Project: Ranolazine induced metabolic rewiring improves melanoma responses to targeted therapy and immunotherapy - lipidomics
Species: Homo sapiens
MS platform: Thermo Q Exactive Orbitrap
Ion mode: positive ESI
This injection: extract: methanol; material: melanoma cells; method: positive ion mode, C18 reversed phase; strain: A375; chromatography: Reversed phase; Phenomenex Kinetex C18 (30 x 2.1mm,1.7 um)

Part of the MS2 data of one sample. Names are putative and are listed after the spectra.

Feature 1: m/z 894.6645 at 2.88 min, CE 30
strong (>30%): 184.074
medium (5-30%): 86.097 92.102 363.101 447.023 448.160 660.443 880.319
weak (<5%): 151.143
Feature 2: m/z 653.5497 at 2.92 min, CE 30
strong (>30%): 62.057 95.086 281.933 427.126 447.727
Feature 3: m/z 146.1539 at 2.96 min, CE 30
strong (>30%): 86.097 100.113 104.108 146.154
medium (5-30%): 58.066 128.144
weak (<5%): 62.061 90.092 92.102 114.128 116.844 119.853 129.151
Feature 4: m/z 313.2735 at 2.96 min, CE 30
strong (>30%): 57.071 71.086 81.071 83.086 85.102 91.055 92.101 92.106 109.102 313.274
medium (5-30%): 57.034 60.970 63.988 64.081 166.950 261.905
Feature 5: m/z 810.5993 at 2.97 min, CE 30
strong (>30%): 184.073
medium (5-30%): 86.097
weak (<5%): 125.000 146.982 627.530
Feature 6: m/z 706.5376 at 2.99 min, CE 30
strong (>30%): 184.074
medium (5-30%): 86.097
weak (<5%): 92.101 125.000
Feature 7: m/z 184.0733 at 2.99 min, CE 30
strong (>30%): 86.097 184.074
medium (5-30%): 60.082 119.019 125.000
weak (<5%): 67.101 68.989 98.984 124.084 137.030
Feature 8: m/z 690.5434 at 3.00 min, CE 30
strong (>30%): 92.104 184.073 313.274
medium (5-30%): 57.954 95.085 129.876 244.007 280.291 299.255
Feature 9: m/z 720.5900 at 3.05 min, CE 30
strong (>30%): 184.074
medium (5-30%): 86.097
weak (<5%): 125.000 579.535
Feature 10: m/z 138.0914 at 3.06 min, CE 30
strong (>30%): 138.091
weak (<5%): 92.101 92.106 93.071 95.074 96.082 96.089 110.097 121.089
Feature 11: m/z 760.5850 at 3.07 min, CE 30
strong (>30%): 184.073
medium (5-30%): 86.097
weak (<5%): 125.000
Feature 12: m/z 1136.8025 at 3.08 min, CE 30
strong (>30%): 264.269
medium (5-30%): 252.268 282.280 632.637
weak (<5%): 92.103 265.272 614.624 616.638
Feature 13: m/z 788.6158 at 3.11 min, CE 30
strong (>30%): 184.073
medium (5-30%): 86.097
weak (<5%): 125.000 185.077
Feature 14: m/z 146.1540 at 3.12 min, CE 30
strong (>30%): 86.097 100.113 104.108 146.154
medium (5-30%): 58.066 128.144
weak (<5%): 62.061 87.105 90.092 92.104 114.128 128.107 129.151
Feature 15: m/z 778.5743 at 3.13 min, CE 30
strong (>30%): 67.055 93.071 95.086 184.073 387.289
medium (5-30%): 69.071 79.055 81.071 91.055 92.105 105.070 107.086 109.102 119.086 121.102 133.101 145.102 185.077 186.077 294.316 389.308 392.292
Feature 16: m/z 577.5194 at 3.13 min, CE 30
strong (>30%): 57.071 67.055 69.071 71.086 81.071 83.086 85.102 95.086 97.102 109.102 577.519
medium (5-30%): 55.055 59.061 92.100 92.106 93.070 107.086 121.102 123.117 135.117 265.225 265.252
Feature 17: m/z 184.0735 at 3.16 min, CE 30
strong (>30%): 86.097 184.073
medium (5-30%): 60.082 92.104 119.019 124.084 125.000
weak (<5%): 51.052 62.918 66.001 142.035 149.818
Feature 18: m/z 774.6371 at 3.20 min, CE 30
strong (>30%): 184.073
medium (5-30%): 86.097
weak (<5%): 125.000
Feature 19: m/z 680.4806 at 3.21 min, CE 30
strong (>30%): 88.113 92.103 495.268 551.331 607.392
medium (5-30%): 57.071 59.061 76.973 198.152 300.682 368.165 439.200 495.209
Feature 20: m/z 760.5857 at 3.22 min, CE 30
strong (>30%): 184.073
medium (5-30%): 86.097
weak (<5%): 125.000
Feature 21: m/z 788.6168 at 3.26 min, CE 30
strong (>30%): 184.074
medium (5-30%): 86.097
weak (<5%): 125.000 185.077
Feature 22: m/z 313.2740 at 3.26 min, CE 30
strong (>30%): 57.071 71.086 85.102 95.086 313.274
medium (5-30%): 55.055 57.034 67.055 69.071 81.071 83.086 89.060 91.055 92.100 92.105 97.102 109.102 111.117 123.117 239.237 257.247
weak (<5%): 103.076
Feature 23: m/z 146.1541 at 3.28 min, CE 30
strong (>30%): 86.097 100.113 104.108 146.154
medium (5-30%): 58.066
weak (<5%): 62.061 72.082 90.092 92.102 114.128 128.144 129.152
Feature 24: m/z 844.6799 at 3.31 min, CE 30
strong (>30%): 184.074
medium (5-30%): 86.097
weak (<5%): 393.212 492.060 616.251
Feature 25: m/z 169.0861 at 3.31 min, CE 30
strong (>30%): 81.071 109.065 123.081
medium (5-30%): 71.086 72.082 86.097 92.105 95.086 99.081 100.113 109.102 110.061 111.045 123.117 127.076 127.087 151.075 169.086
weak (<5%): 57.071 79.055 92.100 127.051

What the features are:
1 (894.6645): Unassigned.
2 (653.5497): Unknown.
3 (146.1539): Likely formula C8H19NO ([M+H]+, ion C8H20NO+). Class: Organonitrogen compounds.
Annotated peaks: 58.066 C3H8N+ (C5H12O lost) | 62.061 C2H8NO+ (C6H12 lost) | 86.097 C5H12N+ (C3H8O lost) | 90.092 C4H12NO+ (C4H8 lost) | 100.113 C6H14N+ (C2H6O lost) | 104.108 C5H14NO+ (C3H6 lost) | 114.128 C7H16N+ (CH4O lost) | 128.144 C8H18N+ (H2O lost) | 146.154 C8H20NO+ precursor
Ranked candidates for C8H19NO [M+H]+: N-ethyl-N-propylpropan-1-amine oxide, CCC[N+]([O-])(CC)CCC, p=0.31 | CCCC[N+](C)([O-])CCC (in silico), p=0.06 | none of these, p=0.63
4 (313.2735): Composition C19H37O3+; not identified further. Possibly formed in the source.
Annotated peaks: 57.034 C3H5O+ | 57.071 C4H9+ | 71.086 C5H11+ | 81.071 C6H9+ | 83.086 C6H11+ | 85.102 C6H13+ | 91.055 C7H7+ | 109.102 C8H13+ | 313.274 C19H37O3+ precursor
5 (810.5993): Likely formula C46H84NO8P ([M+H]+, ion C46H85NO8P+). Class: Glycerophospholipids.
Annotated peaks: 86.097 C5H12N+ | 184.073 C5H15NO4P+
6 (706.5376): phosphatidylcholine; PC 30:0; C38H76NO8P; [M+H]+.
Annotated peaks: 86.097 C5H12N+ | 125.000 C2H6O4P+ | 184.074 C5H15NO4P+
7 (184.0733): Composition C5H15NO4P+; not identified further. Possibly formed in the source.
Annotated peaks: 60.082 C3H10N+ | 86.097 C5H12N+ (H3PO4 lost) | 98.984 H4O4P+ (C5H11N lost) | 125.000 C2H6O4P+ (C3H9N lost) | 184.074 C5H15NO4P+ precursor
8 (690.5434): Level 3: PC O-30:1 | C38H76NO7P | [M+H]+.
Annotated peaks: 95.085 C7H11+ | 184.073 C5H15NO4P+
9 (720.5900): ether phosphatidylcholine; PC O-32:0; C40H82NO7P; [M+H]+.
Annotated peaks: 86.097 C5H12N+ | 184.074 C5H15NO4P+
10 (138.0914): Composition C8H12NO+; not identified further.
Annotated peaks: 93.071 C7H9+ (CH3NO lost) | 96.082 C6H10N+ (C2H2O lost) | 110.097 C7H12N+ (CO lost) | 121.089 C8H11N+• | 138.091 C8H12NO+ precursor
11 (760.5850): Likely formula C42H82NO8P ([M+H]+, ion C42H83NO8P+). Class: Glycerophospholipids.
Annotated peaks: 86.097 C5H12N+ | 184.073 C5H15NO4P+
12 (1136.8025): No annotation.
13 (788.6158): Level 3: PC 36:1 | C44H86NO8P | [M+H]+. Sum composition; the individual chains are not resolved.
Annotated peaks: 86.097 C5H12N+ | 184.073 C5H15NO4P+
14 (146.1540): Likely formula C8H19NO ([M+H]+, ion C8H20NO+). Class: Organonitrogen compounds.
Annotated peaks: 58.066 C3H8N+ (C5H12O lost) | 62.061 C2H8NO+ (C6H12 lost) | 86.097 C5H12N+ (C3H8O lost) | 90.092 C4H12NO+ (C4H8 lost) | 100.113 C6H14N+ (C2H6O lost) | 104.108 C5H14NO+ (C3H6 lost) | 128.144 C8H18N+ (H2O lost) | 146.154 C8H20NO+ precursor
Ranked candidates for C8H19NO [M+H]+: N-ethyl-N-propylpropan-1-amine oxide, CCC[N+]([O-])(CC)CCC, p=0.31 | CCCC[N+](C)([O-])CCC (in silico), p=0.06 | none of these, p=0.63
15 (778.5743): Composition C45H81NO7P+; not identified further. Class: Glycerophospholipids.
Annotated peaks: 67.055 C5H7+ | 69.071 C5H9+ | 79.055 C6H7+ | 81.071 C6H9+ | 91.055 C7H7+ | 93.071 C7H9+ | 95.086 C7H11+ | 105.070 C8H9+ | 107.086 C8H11+ | 109.102 C8H13+ | 119.086 C9H11+ | 121.102 C9H13+ | 133.101 C10H13+ | 145.102 C11H13+ | 184.073 C5H15NO4P+ | 389.308 C25H41O3+
16 (577.5194): DG 34:1, C37H70O5, [M+H-H2O]+ (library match). Sum composition; the individual chains are not resolved. Class: diacylglycerol.
Annotated peaks: 55.055 C4H7+ | 57.071 C4H9+ | 67.055 C5H7+ | 69.071 C5H9+ | 71.086 C5H11+ | 81.071 C6H9+ | 83.086 C6H11+ | 85.102 C6H13+ | 93.070 C7H9+ | 95.086 C7H11+ | 97.102 C7H13+ | 107.086 C8H11+ | 109.102 C8H13+ | 121.102 C9H13+ | 123.117 C9H15+ | 135.117 C10H15+ | 577.519 C37H69O4+ precursor
17 (184.0735): Composition C5H15NO4P+; not identified further. Possibly formed in the source.
Annotated peaks: 60.082 C3H10N+ | 86.097 C5H12N+ (H3PO4 lost) | 125.000 C2H6O4P+ (C3H9N lost) | 184.073 C5H15NO4P+ precursor
18 (774.6371): Level 3: PC O-36:1 | C44H88NO7P | [M+H]+. Sum composition; the individual chains are not resolved.
Annotated peaks: 86.097 C5H12N+ | 184.073 C5H15NO4P+
19 (680.4806): Composition C42H67NO4P+; not identified further. Another ion of the same compound would help confirm this.
Annotated peaks: 57.071 C4H9+ | 495.268 C30H40O4P+ | 551.331 C34H48O4P+
20 (760.5857): Lipid: PC 34:1 (C42H82NO8P, [M+H]+).
Annotated peaks: 86.097 C5H12N+ | 184.073 C5H15NO4P+
21 (788.6168): PC 36:1, C44H86NO8P, [M+H]+; phosphatidylcholine by its class-specific fragments.
Annotated peaks: 86.097 C5H12N+ | 184.074 C5H15NO4P+
22 (313.2740): Composition C19H37O3+; not identified further. Class: Glycerolipids. Possibly formed in the source.
Annotated peaks: 55.055 C4H7+ | 57.034 C3H5O+ | 57.071 C4H9+ | 67.055 C5H7+ | 69.071 C5H9+ | 71.086 C5H11+ | 81.071 C6H9+ | 83.086 C6H11+ | 85.102 C6H13+ | 91.055 C7H7+ | 95.086 C7H11+ | 97.102 C7H13+ | 103.076 C5H11O2+ | 109.102 C8H13+ | 111.117 C8H15+ | 123.117 C9H15+ | 313.274 C19H37O3+ precursor
23 (146.1541): Likely formula C8H19NO ([M+H]+, ion C8H20NO+). Class: Organonitrogen compounds.
Annotated peaks: 58.066 C3H8N+ (C5H12O lost) | 62.061 C2H8NO+ (C6H12 lost) | 86.097 C5H12N+ (C3H8O lost) | 90.092 C4H12NO+ (C4H8 lost) | 100.113 C6H14N+ (C2H6O lost) | 104.108 C5H14NO+ (C3H6 lost) | 114.128 C7H16N+ (CH4O lost) | 128.144 C8H18N+ (H2O lost) | 146.154 C8H20NO+ precursor
Ranked candidates for C8H19NO [M+H]+: N-ethyl-N-propylpropan-1-amine oxide, CCC[N+]([O-])(CC)CCC, p=0.31 | CCCC[N+](C)([O-])CCC (in silico), p=0.06 | none of these, p=0.63
24 (844.6799): Level 3: PC 40:1 | C48H94NO8P | [M+H]+.
Annotated peaks: 86.097 C5H12N+ | 184.074 C5H15NO4P+
25 (169.0861): Level 4: C9H13O3+.
Annotated peaks: 57.071 C4H9+ | 71.086 C5H11+ (C4H2O3 lost) | 79.055 C6H7+ (C3H6O3 lost) | 81.071 C6H9+ (C3H4O3 lost) | 95.086 C7H11+ (C2H2O3 lost) | 99.081 C6H11O+ (C3H2O2 lost) | 109.065 C7H9O+ (C2H4O2 lost) | 111.045 C6H7O2+ (C3H6O lost) | 123.081 C8H11O+ (CH2O2 lost) | 127.076 C7H11O2+ (C2H2O lost) | 169.086 C9H13O3+ precursor
